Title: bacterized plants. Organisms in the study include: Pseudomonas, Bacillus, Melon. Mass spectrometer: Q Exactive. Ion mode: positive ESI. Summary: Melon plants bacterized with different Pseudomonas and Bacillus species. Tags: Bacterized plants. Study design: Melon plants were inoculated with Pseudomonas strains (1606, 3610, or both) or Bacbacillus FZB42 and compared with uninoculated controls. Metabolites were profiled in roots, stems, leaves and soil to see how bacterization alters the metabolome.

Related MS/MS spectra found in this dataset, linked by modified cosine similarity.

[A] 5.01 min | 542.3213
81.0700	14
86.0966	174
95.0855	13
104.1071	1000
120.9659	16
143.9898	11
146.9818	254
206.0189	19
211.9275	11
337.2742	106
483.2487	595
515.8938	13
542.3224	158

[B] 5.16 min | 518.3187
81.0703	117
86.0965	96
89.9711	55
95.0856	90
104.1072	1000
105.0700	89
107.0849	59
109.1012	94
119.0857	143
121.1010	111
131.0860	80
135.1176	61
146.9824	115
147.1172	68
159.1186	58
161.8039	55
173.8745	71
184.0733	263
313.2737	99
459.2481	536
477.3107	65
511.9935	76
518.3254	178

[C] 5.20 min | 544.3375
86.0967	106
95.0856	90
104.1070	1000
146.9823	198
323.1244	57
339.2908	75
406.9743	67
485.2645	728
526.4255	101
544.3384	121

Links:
C = A +H2 (2.0162)
C = B +C2H2 (26.0188)

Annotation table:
C: LPC 18:1, C26H52NO7P, [M+Na]+ (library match). Class: lysophosphatidylcholine.
A: Ion C26H50NNaO7P+, likely [M+Na]+ of C26H50NO7P; structure open. Likely class: Glycerophospholipids. Confidence 0.99.
B: [M+Na]+ of C24H50NO7P. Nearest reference: LPC 16:0; the fit is partial. Compound class: lysophosphatidylcholine.
